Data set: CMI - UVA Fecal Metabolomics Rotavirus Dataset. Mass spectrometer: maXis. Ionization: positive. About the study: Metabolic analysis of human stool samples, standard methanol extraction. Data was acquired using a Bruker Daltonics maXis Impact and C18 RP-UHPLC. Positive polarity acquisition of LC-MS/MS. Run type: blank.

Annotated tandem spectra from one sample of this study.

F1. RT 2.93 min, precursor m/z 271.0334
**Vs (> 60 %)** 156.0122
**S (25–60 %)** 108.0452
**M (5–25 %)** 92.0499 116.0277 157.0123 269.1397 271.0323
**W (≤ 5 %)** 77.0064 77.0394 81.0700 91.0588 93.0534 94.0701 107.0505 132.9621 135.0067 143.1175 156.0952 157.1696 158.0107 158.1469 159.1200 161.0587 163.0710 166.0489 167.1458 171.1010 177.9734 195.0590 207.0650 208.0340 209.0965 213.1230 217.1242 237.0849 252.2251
[M+H]+ of C9H10N4O2S2. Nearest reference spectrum sulfamethizole, Cc1nnc(NS(=O)(=O)c2ccc(N)cc2)s1; the fit is partial, so an isomer is as likely.
Peak assignments: 271.0323 precursor | 158.0107 C6H8NS2+ | 156.0122 C6H6NO2S+ | 116.0277 C3H6N3S+ | 108.0452 C6H6NO+ | 92.0499 C6H6N+

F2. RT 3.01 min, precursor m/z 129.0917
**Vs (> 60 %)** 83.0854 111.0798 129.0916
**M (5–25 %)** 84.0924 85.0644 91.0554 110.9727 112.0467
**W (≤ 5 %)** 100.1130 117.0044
Ion C7H13O2+, likely [M+H]+ of C7H12O2; structure open. Estimated probability 0.90.
Candidates for C7H12O2 [M+H]+, with the chance of each: 5-propyloxolan-2-one, CCCC1CCC(=O)O1: 0.16 | CC1CCC(=O)OC1C: 0.06 | 3-Methyl-2-hexenoic acid, CCCC(C)=CC(=O)O: 0.03 | something else: 0.75
Peak assignments: 129.0916 precursor | 111.0798 C7H11O+ | 85.0644 C5H9O+ | 83.0854 C6H11+

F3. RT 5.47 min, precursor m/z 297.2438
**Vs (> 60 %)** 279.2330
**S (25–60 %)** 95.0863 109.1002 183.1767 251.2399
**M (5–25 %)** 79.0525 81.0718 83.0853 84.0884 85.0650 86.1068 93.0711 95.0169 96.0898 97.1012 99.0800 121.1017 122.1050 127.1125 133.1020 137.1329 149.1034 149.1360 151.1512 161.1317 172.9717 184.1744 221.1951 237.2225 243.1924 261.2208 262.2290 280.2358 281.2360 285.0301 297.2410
Ion formula C18H33O3+; adduct and structure open. Estimated probability 1.00.
Peak assignments: 297.2410 precursor | 279.2330 C18H31O2+ | 261.2208 C18H29O+ | 237.2225 C16H29O+ | 137.1329 C10H17+ | 133.1020 C10H13+ | 127.1125 C8H15O+ | 121.1017 C9H13+ | 99.0800 C6H11O+ | 97.1012 C7H13+ | 95.0863 C7H11+ | 93.0711 C7H9+ | 85.0650 C5H9O+ | 83.0853 C6H11+

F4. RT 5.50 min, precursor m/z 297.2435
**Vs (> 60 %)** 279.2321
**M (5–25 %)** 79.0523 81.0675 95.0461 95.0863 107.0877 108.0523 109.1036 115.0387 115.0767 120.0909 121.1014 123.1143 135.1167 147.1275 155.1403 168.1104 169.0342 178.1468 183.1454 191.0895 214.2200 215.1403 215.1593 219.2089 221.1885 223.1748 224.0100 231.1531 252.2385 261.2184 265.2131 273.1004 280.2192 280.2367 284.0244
Ion formula C18H33O3+; adduct and structure open. Estimated probability 1.00.
Peak assignments: 279.2321 C18H31O2+ | 135.1167 C10H15+ | 121.1014 C9H13+ | 115.0387 C5H7O3+ | 95.0863 C7H11+

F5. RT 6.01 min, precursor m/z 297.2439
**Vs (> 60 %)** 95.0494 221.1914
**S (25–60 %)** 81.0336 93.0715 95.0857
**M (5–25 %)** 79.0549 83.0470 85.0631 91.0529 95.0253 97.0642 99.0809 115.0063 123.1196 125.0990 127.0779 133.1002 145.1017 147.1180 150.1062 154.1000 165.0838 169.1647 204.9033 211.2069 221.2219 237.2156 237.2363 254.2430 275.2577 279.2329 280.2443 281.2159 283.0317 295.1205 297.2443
Ion formula C18H33O3+; adduct and structure open. Estimated probability 0.99.
Peak assignments: 297.2443 precursor | 279.2329 C18H31O2+ | 221.1914 C15H25O+ | 211.2069 C14H27O+ | 147.1180 C11H15+ | 145.1017 C11H13+ | 99.0809 C6H11O+ | 97.0642 C6H9O+ | 95.0857 C7H11+ | 95.0494 C6H7O+ | 81.0336 C5H5O+ | 79.0549 C6H7+

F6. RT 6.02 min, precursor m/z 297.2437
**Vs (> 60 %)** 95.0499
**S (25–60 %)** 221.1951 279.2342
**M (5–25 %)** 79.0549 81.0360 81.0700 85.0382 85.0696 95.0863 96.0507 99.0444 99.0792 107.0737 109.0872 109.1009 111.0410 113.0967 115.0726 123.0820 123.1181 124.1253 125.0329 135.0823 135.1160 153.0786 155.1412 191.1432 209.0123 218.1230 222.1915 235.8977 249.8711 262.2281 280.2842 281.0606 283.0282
Ion formula C18H33O3+; adduct and structure open. Estimated probability 0.99.
Peak assignments: 123.1181 C9H15+ | 113.0967 C7H13O+ | 109.1009 C8H13+ | 99.0444 C5H7O2+ | 95.0863 C7H11+ | 95.0499 C6H7O+ | 81.0700 C6H9+ | 79.0549 C6H7+

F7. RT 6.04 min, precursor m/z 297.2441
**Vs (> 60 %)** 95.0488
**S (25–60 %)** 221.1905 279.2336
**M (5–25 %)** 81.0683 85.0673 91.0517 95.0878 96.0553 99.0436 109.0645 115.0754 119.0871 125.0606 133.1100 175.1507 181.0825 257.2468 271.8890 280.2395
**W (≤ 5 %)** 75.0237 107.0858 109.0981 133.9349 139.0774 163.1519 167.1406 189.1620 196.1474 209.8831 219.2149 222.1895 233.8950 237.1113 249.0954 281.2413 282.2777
Ion formula C18H33O3+; adduct and structure open. Estimated probability 0.99.
Peak assignments: 279.2336 C18H31O2+ | 221.1905 C15H25O+ | 125.0606 C7H9O2+ | 115.0754 C6H11O2+ | 109.0645 C7H9O+ | 107.0858 C8H11+ | 99.0436 C5H7O2+ | 95.0488 C6H7O+

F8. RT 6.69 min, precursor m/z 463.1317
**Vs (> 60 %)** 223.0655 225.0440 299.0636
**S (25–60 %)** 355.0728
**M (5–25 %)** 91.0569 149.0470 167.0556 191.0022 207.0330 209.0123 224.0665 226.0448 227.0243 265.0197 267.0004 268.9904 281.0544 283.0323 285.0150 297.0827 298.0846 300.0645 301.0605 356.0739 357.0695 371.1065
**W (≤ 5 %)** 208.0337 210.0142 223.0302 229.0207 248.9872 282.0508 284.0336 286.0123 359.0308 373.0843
Ion formula C23H22F3N2O3S+; adduct and structure open. Estimated probability 0.92.
Peak assignments: 359.0308 C17H9F2N2O3S+ | 91.0569 C4H11S+

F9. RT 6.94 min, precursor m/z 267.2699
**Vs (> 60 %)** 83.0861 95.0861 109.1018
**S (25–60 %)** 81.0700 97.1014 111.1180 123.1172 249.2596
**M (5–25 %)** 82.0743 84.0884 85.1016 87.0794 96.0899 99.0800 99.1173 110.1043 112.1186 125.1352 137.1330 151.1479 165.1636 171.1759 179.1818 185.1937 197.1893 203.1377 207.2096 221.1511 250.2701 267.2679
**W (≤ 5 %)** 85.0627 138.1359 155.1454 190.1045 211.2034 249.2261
Ion formula C18H35O+; adduct and structure open. Estimated probability 1.00.
Peak assignments: 267.2679 precursor | 249.2596 C18H33+ | 165.1636 C12H21+ | 151.1479 C11H19+ | 137.1330 C10H17+ | 123.1172 C9H15+ | 111.1180 C8H15+ | 109.1018 C8H13+ | 99.1173 C7H15+ | 99.0800 C6H11O+ | 97.1014 C7H13+ | 95.0861 C7H11+ | 85.1016 C6H13+ | 83.0861 C6H11+ | 81.0700 C6H9+

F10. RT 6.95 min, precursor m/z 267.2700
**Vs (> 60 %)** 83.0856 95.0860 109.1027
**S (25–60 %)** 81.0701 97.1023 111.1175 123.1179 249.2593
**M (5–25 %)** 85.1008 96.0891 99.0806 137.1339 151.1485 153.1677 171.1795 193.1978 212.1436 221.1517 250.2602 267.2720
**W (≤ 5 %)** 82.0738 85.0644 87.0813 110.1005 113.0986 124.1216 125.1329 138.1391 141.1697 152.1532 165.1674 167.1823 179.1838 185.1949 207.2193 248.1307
Ion formula C18H35O+; adduct and structure open. Estimated probability 1.00.
Peak assignments: 267.2720 precursor | 249.2593 C18H33+ | 151.1485 C11H19+ | 125.1329 C9H17+ | 123.1179 C9H15+ | 111.1175 C8H15+ | 99.0806 C6H11O+ | 97.1023 C7H13+ | 95.0860 C7H11+ | 85.1008 C6H13+ | 83.0856 C6H11+ | 81.0701 C6H9+

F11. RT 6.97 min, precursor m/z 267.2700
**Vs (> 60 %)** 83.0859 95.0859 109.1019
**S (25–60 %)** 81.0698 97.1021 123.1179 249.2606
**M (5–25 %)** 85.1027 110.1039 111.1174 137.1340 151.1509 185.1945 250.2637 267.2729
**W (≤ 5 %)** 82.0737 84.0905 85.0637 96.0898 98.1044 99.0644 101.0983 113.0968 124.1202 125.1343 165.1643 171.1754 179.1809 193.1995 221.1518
Ion formula C18H35O+; adduct and structure open. Estimated probability 1.00.
Peak assignments: 171.1754 C11H23O+ | 123.1179 C9H15+ | 111.1174 C8H15+ | 109.1019 C8H13+ | 97.1021 C7H13+ | 95.0859 C7H11+ | 83.0859 C6H11+ | 81.0698 C6H9+

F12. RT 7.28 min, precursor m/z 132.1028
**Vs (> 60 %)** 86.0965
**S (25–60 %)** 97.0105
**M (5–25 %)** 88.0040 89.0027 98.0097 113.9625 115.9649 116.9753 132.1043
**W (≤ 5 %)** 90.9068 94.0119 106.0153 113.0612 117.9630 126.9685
Ion C6H14NO2+, likely [M+H]+ of C6H13NO2; structure open. Class: Carboxylic acids and derivatives. Estimated probability 0.98.
Candidates for C6H13NO2 [M+H]+, with the chance of each: Leucine, CC(C)CC(N)C(=O)O: 0.13 | Isoleucine, CCC(C)C(N)C(=O)O: 0.06 | Norleucine, CCCCC(N)C(=O)O: 0.04 | something else: 0.77
Peak assignments: 86.0965 C5H12N+

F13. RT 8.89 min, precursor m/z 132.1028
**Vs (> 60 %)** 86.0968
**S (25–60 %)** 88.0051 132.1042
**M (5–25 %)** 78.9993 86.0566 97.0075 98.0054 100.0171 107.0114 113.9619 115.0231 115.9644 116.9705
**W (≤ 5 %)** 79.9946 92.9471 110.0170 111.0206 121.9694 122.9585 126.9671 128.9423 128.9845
Ion C6H14NO2+, likely [M+H]+ of C6H13NO2; structure open. Estimated probability 0.94.
Candidates for C6H13NO2 [M+H]+, with the chance of each: Leucine, CC(C)CC(N)C(=O)O: 0.28 | Isoleucine, CCC(C)C(N)C(=O)O: 0.12 | something else: 0.60
Peak assignments: 86.0968 C5H12N+

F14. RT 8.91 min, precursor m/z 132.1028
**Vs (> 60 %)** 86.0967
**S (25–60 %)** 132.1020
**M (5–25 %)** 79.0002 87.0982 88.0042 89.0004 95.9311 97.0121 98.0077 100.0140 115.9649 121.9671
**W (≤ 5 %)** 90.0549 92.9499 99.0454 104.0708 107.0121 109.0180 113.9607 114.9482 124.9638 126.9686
Ion C6H14NO2+, likely [M+H]+ of C6H13NO2; structure open. Estimated probability 0.95.
Candidates for C6H13NO2 [M+H]+, with the chance of each: Leucine, CC(C)CC(N)C(=O)O: 0.50 | Isoleucine, CCC(C)C(N)C(=O)O: 0.07 | something else: 0.43
Peak assignments: 132.1020 precursor | 86.0967 C5H12N+

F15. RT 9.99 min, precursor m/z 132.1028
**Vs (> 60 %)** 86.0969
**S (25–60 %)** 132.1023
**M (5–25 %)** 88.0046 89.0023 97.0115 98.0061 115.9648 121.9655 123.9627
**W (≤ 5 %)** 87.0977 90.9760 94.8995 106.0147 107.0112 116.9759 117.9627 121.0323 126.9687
Ion C6H14NO2+, likely [M+H]+ of C6H13NO2; structure open. Estimated probability 0.97.
Candidates for C6H13NO2 [M+H]+, with the chance of each: Leucine, CC(C)CC(N)C(=O)O: 0.13 | Isoleucine, CCC(C)C(N)C(=O)O: 0.06 | Norleucine, CCCCC(N)C(=O)O: 0.04 | something else: 0.77
Peak assignments: 132.1023 precursor | 86.0969 C5H12N+
